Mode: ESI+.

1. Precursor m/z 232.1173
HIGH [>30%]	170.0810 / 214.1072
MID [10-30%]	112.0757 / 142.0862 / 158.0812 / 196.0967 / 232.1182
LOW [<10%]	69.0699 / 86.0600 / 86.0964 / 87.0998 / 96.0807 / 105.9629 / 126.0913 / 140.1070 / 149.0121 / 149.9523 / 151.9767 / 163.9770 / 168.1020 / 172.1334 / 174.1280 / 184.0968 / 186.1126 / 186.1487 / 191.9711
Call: Ion C10H18NO5+, likely [M+H]+ of C10H17NO5; structure open. Observed at 2.6 min.
Fragment ions: 86.0964: C5H12N+ | 112.0757: C6H10NO+ | 142.0862: C7H12NO2+ | 158.0812: C7H12NO3+ | 168.1020: C9H14NO2+ | 170.0810: C8H12NO3+ | 186.1126: C9H16NO3+ | 196.0967: C10H14NO3+ | 214.1072: C10H16NO4+ | 232.1182: C10H18NO5+ (precursor)
Possible structures for C10H17NO5 [M+H]+ (probability): O=C(O)C1CCCCC(=O)N1CC(O)CO (in silico): 0.12 | none of these: 0.88

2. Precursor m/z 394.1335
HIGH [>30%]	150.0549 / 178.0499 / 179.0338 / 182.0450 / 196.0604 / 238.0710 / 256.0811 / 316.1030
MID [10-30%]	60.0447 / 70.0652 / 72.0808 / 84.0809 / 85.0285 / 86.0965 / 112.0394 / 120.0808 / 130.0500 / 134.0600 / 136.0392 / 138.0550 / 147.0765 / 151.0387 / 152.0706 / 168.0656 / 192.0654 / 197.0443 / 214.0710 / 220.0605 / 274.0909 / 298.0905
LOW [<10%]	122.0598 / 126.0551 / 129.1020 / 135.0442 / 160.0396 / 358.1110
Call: Ion C15H24NO11+, likely [M+H]+ of C15H23NO11; structure open. Observed at 2.6 min.
Fragment ions: 60.0447: C2H6NO+ | 70.0652: C4H8N+ | 72.0808: C4H10N+ | 84.0809: C5H10N+ | 85.0285: C4H5O2+ | 86.0965: C5H12N+ | 112.0394: C5H6NO2+ | 120.0808: C8H10N+ | 122.0598: C7H8NO+ | 126.0551: C6H8NO2+ | 130.0500: C5H8NO3+ | 134.0600: C8H8NO+ | 135.0442: C8H7O2+ | 136.0392: C7H6NO2+ | 138.0550: C7H8NO2+ | 150.0549: C8H8NO2+ | 151.0387: C8H7O3+ | 152.0706: C8H10NO2+ | 160.0396: C9H6NO2+ | 168.0656: C8H10NO3+ | 178.0499: C9H8NO3+ | 179.0338: C9H7O4+ | 182.0450: C8H8NO4+ | 192.0654: C10H10NO3+ | 196.0604: C9H10NO4+ | 197.0443: C9H9O5+ | 214.0710: C9H12NO5+ | 256.0811: C11H14NO6+ | 316.1030: C13H18NO8+
Possible structures for C15H23NO11 [M+H]+ (probability): CC(=O)NC1C(O)CC(O)(C(=O)O)OC1C(OC(C)=O)C(O)COC(C)=O: 0.24 | CC(=O)NC1C(O)CC(O)(C(=O)O)OC1C(O)C(COC(C)=O)OC(C)=O: 0.07 | CC(=O)NC(C(O)CC(=O)C(=O)O)C(O)C(OC(C)=O)C(O)COC(C)=O: 0.04 | none of these: 0.65

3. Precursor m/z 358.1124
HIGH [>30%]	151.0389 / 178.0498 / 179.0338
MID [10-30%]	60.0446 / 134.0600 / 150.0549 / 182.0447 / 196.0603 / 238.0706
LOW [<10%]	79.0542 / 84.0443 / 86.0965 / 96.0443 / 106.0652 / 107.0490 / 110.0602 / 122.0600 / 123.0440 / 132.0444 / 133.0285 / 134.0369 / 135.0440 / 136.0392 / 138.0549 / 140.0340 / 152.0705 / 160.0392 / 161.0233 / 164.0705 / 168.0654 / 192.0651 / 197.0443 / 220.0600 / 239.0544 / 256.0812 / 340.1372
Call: Composition C15H20NO9+; not identified further. Likely class: Carboxylic acids and derivatives. Observed at 2.6 min.
Fragment ions: 60.0446: C2H6NO+ | 107.0490: C7H7O+ | 122.0600: C7H8NO+ | 132.0444: C8H6NO+ | 134.0600: C8H8NO+ | 135.0440: C8H7O2+ | 136.0392: C7H6NO2+ | 138.0549: C7H8NO2+ | 150.0549: C8H8NO2+ | 151.0389: C8H7O3+ | 152.0705: C8H10NO2+ | 160.0392: C9H6NO2+ | 161.0233: C9H5O3+ | 178.0498: C9H8NO3+ | 179.0338: C9H7O4+ | 182.0447: C8H8NO4+ | 192.0651: C10H10NO3+ | 196.0603: C9H10NO4+ | 220.0600: C11H10NO4+ | 238.0706: C11H12NO5+

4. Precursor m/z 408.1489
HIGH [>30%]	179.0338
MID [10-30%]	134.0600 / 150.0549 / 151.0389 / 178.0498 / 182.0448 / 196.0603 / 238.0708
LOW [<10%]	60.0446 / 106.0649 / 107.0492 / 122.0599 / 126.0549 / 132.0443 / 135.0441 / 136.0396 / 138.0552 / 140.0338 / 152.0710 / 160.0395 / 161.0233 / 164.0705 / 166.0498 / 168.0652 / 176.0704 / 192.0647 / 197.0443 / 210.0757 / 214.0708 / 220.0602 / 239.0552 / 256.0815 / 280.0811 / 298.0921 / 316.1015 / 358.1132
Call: Composition C16H26NO11+; not identified further. Likely class: Organooxygen compounds. Observed at 2.6 min.
Fragment ions: 60.0446: C2H6NO+ | 134.0600: C8H8NO+ | 150.0549: C8H8NO2+ | 151.0389: C8H7O3+ | 178.0498: C9H8NO3+ | 179.0338: C9H7O4+ | 182.0448: C8H8NO4+ | 196.0603: C9H10NO4+ | 220.0602: C11H10NO4+

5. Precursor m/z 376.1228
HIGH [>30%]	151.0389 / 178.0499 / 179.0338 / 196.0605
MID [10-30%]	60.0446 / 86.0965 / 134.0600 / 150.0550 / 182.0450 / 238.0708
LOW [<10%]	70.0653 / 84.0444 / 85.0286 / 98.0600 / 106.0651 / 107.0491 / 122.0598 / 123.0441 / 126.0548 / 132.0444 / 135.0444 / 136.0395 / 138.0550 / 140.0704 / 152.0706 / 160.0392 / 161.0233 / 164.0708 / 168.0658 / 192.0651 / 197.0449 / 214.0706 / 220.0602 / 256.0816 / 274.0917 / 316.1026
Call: Composition C15H22NO10+; not identified further. Observed at 2.6 min.
Fragment ions: 60.0446: C2H6NO+ | 86.0965: C5H12N+ | 106.0651: C7H8N+ | 122.0598: C7H8NO+ | 126.0548: C6H8NO2+ | 132.0444: C8H6NO+ | 134.0600: C8H8NO+ | 135.0444: C8H7O2+ | 138.0550: C7H8NO2+ | 150.0550: C8H8NO2+ | 151.0389: C8H7O3+ | 152.0706: C8H10NO2+ | 160.0392: C9H6NO2+ | 161.0233: C9H5O3+ | 164.0708: C9H10NO2+ | 168.0658: C8H10NO3+ | 178.0499: C9H8NO3+ | 179.0338: C9H7O4+ | 182.0450: C8H8NO4+ | 192.0651: C10H10NO3+ | 196.0605: C9H10NO4+ | 197.0449: C9H9O5+ | 214.0706: C9H12NO5+ | 238.0708: C11H12NO5+ | 256.0816: C11H14NO6+ | 274.0917: C11H16NO7+ | 316.1026: C13H18NO8+

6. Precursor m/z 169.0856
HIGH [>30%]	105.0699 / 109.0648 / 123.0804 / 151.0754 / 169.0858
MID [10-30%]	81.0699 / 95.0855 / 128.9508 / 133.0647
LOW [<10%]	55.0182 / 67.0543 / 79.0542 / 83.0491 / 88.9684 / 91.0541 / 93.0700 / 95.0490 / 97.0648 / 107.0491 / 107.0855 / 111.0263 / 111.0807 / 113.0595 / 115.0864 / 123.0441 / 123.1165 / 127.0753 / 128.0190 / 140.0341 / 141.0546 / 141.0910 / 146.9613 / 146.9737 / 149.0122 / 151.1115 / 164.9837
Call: Composition C9H13O3+; not identified further. Observed at 2.7 min.
Fragment ions: 55.0182: C3H3O+ | 67.0543: C5H7+ | 79.0542: C6H7+ | 81.0699: C6H9+ | 91.0541: C7H7+ | 95.0490: C6H7O+ | 95.0855: C7H11+ | 105.0699: C8H9+ | 107.0491: C7H7O+ | 107.0855: C8H11+ | 109.0648: C7H9O+ | 111.0807: C7H11O+ | 113.0595: C6H9O2+ | 123.0804: C8H11O+ | 127.0753: C7H11O2+ | 133.0647: C9H9O+ | 141.0910: C8H13O2+ | 151.0754: C9H11O2+ | 169.0858: C9H13O3+ (precursor)

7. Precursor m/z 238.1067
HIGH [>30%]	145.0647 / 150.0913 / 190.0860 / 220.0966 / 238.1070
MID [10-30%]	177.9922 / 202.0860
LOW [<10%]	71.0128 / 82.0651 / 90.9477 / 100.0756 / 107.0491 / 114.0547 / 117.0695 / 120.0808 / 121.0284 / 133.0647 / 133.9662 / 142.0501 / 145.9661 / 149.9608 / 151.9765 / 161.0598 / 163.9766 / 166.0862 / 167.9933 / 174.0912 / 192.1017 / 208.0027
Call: Ion C12H16NO4+, likely [M+H]+ of C12H15NO4; structure open. Observed at 2.7 min.
Fragment ions: 121.0284: C7H5O2+ | 145.0647: C10H9O+ | 150.0913: C9H12NO+ | 190.0860: C11H12NO2+ | 202.0860: C12H12NO2+ | 220.0966: C12H14NO3+ | 238.1070: C12H16NO4+ (precursor)

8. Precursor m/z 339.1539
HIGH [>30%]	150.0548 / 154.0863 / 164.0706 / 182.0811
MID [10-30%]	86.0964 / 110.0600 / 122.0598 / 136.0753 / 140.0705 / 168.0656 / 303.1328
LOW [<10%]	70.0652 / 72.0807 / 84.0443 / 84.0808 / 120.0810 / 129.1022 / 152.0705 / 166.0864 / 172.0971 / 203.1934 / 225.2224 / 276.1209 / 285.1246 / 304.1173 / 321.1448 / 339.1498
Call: Composition C16H23N2O6+; not identified further. Observed at 2.7 min.
Fragment ions: 70.0652: C4H8N+ | 72.0807: C4H10N+ | 84.0808: C5H10N+ | 86.0964: C5H12N+ | 110.0600: C6H8NO+ | 120.0810: C8H10N+ | 122.0598: C7H8NO+ | 136.0753: C8H10NO+ | 140.0705: C7H10NO2+ | 150.0548: C8H8NO2+ | 152.0705: C8H10NO2+ | 154.0863: C8H12NO2+ | 164.0706: C9H10NO2+ | 168.0656: C8H10NO3+ | 172.0971: C8H14NO3+ | 182.0811: C9H12NO3+ | 303.1328: C16H19N2O4+ | 304.1173: C16H18NO5+ | 321.1448: C16H21N2O5+

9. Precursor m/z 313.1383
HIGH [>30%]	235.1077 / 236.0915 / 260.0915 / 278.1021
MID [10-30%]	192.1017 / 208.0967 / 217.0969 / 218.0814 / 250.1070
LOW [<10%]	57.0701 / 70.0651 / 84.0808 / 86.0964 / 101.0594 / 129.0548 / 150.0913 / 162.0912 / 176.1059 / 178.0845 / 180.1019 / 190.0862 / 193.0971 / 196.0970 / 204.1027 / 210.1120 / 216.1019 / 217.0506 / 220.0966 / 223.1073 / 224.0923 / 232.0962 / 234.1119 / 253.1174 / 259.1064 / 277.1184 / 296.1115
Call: Ion C14H21N2O6+, likely [M+H]+ of C14H20N2O6; structure open. Observed at 2.7 min.
Fragment ions: 162.0912: C10H12NO+ | 190.0862: C11H12NO2+ | 192.1017: C11H14NO2+ | 193.0971: C10H13N2O2+ | 208.0967: C11H14NO3+ | 210.1120: C11H16NO3+ | 216.1019: C13H14NO2+ | 217.0969: C12H13N2O2+ | 218.0814: C12H12NO3+ | 232.0962: C13H14NO3+ | 234.1119: C13H16NO3+ | 235.1077: C12H15N2O3+ | 236.0915: C12H14NO4+ | 250.1070: C13H16NO4+ | 253.1174: C12H17N2O4+ | 260.0915: C14H14NO4+ | 277.1184: C14H17N2O4+ | 278.1021: C14H16NO5+

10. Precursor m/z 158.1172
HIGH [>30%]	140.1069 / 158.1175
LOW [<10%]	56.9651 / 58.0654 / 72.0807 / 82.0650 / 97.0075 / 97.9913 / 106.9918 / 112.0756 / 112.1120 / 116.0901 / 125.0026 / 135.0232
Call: Ion C8H16NO2+, likely [M+H]+ of C8H15NO2; structure open. Observed at 2.7 min.
Fragment ions: 112.1120: C7H14N+ | 140.1069: C8H14NO+ | 158.1175: C8H16NO2+ (precursor)
Possible structures for C8H15NO2 [M+H]+ (probability): 1-[(2S)-2-hydroxypropyl]piperidin-2-one, CC(O)CN1CCCCC1=O: 0.25 | none of these: 0.75

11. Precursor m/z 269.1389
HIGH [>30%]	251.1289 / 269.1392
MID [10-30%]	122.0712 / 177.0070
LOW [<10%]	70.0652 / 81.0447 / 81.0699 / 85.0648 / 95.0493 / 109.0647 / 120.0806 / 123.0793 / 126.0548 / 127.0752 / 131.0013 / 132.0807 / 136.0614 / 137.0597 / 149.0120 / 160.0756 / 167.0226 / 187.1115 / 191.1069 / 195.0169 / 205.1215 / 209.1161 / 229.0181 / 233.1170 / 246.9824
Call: Tentative composition C15H17N4O+. Observed at 2.8 min.
Fragment ions: 81.0447: C4H5N2+ | 109.0647: C7H9O+ | 120.0806: C8H10N+ | 122.0712: C6H8N3+ | 251.1289: C15H15N4+ | 269.1392: C15H17N4O+ (precursor)
Possible structures for C15H16N4O [M+H]+ (probability): Cc1cc(C)n2nc3nc4c(cc3c2n1)CCC(O)C4 (in silico): 0.06 | Cc1cc(C)n2nc3nc4c(cc3c2n1)CCCC4O (in silico): 0.04 | Cc1cc(CO)nc2c3cc4c(nc3nn12)CCCC4 (in silico): 0.03 | none of these: 0.87

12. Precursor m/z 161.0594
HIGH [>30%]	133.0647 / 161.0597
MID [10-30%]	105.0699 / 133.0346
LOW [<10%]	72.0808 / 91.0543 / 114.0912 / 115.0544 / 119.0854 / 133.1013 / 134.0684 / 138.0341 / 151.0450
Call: Composition C10H9O2+; not identified further. Observed at 2.8 min.
Fragment ions: 105.0699: C8H9+ | 133.0647: C9H9O+ | 161.0597: C10H9O2+ (precursor)

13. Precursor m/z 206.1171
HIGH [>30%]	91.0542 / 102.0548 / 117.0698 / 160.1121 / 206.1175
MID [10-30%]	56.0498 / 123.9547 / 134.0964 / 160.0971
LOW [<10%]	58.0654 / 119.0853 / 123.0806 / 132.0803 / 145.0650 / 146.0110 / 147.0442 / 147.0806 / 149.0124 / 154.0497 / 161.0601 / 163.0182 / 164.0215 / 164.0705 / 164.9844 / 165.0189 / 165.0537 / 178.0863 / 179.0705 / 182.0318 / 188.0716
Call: Composition C12H16NO2+; not identified further. Observed at 2.8 min.
Fragment ions: 56.0498: C3H6N+ | 91.0542: C7H7+ | 102.0548: C4H8NO2+ | 117.0698: C9H9+ | 134.0964: C9H12N+ | 147.0442: C9H7O2+ | 147.0806: C10H11O+ | 160.1121: C11H14N+ | 178.0863: C10H12NO2+ | 206.1175: C12H16NO2+ (precursor)

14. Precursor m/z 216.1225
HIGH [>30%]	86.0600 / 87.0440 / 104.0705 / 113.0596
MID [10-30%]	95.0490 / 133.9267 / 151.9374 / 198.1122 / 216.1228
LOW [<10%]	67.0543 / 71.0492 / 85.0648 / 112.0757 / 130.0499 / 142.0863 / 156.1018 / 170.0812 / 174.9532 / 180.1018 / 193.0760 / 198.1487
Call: Ion C10H18NO4+, likely [M+H]+ of C10H17NO4; structure open. Observed at 2.8 min.
Fragment ions: 67.0543: C5H7+ | 71.0492: C4H7O+ | 86.0600: C4H8NO+ | 87.0440: C4H7O2+ | 95.0490: C6H7O+ | 104.0705: C4H10NO2+ | 112.0757: C6H10NO+ | 113.0596: C6H9O2+ | 130.0499: C5H8NO3+ | 156.1018: C8H14NO2+ | 170.0812: C8H12NO3+ | 180.1018: C10H14NO2+ | 198.1122: C10H16NO3+ | 216.1228: C10H18NO4+ (precursor)
Possible structures for C10H17NO4 [M+H]+ (probability): Fuscoatramide, CC(=CC(=O)NCCCC(=O)O)CCO: 0.16 | CC(=O)CCCC(=O)NCCCC(=O)O (in silico): 0.03 | none of these: 0.81

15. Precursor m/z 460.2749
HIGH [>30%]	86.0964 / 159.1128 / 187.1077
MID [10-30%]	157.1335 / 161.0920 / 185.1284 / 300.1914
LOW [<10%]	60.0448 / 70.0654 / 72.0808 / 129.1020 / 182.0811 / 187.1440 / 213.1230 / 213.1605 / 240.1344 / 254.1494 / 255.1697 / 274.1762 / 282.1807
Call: Ion C20H38N5O7+, likely [M+H]+ of C20H37N5O7; structure open. Likely class: Carboxylic acids and derivatives. Observed at 2.8 min.
Fragment ions: 72.0808: C4H10N+ | 86.0964: C5H12N+ | 157.1335: C8H17N2O+ | 159.1128: C7H15N2O2+ | 161.0920: C6H13N2O3+ | 185.1284: C9H17N2O2+ | 187.1077: C8H15N2O3+ | 255.1697: C13H23N2O3+ | 300.1914: C14H26N3O4+
Possible structures for C20H37N5O7 [M+H]+ (probability): CCC(C)C(NC(=O)C(NC(=O)C(N)CO)C(C)C)C(=O)NC(C)C(=O)NC(C)C(=O)O (in silico): 0.11 | none of these: 0.89

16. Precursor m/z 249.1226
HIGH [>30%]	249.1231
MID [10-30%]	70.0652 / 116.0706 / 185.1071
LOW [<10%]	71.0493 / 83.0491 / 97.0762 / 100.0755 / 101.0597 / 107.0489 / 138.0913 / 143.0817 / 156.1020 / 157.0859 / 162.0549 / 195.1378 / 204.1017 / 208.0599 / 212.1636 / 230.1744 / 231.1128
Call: Tentative composition C13H17N2O3+. Observed at 2.9 min.
Fragment ions: 70.0652: C4H8N+ | 71.0493: C4H7O+ | 83.0491: C5H7O+ | 97.0762: C5H9N2+ | 100.0755: C5H10NO+ | 101.0597: C5H9O2+ | 107.0489: C7H7O+ | 116.0706: C5H10NO2+ | 138.0913: C8H12NO+ | 143.0817: C6H11N2O2+ | 156.1020: C8H14NO2+ | 157.0859: C8H13O3+ | 162.0549: C9H8NO2+ | 185.1071: C12H13N2+ | 204.1017: C12H14NO2+ | 231.1128: C13H15N2O2+ | 249.1231: C13H17N2O3+ (precursor)

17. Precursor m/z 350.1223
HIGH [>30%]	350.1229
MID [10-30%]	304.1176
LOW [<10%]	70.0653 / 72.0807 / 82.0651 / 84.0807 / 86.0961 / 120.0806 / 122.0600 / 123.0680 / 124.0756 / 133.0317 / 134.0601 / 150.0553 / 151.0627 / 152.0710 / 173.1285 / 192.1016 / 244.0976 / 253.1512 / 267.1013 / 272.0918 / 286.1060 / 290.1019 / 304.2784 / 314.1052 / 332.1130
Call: Ion C17H20NO7+, likely [M+H]+ of C17H19NO7; structure open. Observed at 2.9 min.
Fragment ions: 70.0653: C4H8N+ | 86.0961: C5H12N+ | 122.0600: C7H8NO+ | 124.0756: C7H10NO+ | 134.0601: C8H8NO+ | 150.0553: C8H8NO2+ | 152.0710: C8H10NO2+ | 244.0976: C14H14NO3+ | 272.0918: C15H14NO4+ | 290.1019: C15H16NO5+ | 304.1176: C16H18NO5+ | 332.1130: C17H18NO6+ | 350.1229: C17H20NO7+ (precursor)

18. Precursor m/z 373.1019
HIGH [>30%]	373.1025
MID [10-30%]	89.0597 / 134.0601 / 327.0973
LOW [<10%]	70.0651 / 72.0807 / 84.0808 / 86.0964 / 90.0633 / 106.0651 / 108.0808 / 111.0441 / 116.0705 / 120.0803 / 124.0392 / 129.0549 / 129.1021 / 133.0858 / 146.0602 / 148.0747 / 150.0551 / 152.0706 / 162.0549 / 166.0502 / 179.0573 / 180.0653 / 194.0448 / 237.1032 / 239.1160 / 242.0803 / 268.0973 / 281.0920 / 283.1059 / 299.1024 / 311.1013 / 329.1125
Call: Ion C18H17N2O7+, likely [M+H]+ of C18H16N2O7; structure open. Observed at 2.9 min.
Fragment ions: 70.0651: C4H8N+ | 72.0807: C4H10N+ | 84.0808: C5H10N+ | 89.0597: C4H9O2+ | 106.0651: C7H8N+ | 108.0808: C7H10N+ | 111.0441: C6H7O2+ | 116.0705: C5H10NO2+ | 120.0803: C8H10N+ | 124.0392: C6H6NO2+ | 129.0549: C6H9O3+ | 134.0601: C8H8NO+ | 146.0602: C9H8NO+ | 148.0747: C9H10NO+ | 150.0551: C8H8NO2+ | 152.0706: C8H10NO2+ | 162.0549: C9H8NO2+ | 166.0502: C8H8NO3+ | 179.0573: C9H9NO3+• | 180.0653: C9H10NO3+ | 194.0448: C9H8NO4+ | 242.0803: C14H12NO3+ | 268.0973: C16H14NO3+ | 281.0920: C16H13N2O3+ | 299.1024: C16H15N2O4+ | 327.0973: C17H15N2O5+ | 329.1125: C17H17N2O5+ | 373.1025: C18H17N2O7+ (precursor)
Possible structures for C18H16N2O7 [M+H]+ (probability): O=C(O)C1=NC(C(=O)O)CC(C=CN2c3ccc(O)cc3CC2C(=O)O)=C1 (in silico): 0.13 | O=C(O)C1=NC(C(=O)O)CC(C=CN2c3cc(O)ccc3CC2C(=O)O)=C1 (in silico): 0.03 | none of these: 0.84

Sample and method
Sample origin: Gorilla gorilla
Acquired on: Q Exactive
Preparation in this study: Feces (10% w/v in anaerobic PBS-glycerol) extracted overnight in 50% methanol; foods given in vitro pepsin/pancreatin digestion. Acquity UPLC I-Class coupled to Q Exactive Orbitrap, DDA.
Extract: 50% methanol
Method: LC-MS/MS, Q Exactive, DDA
Material: feces
Project: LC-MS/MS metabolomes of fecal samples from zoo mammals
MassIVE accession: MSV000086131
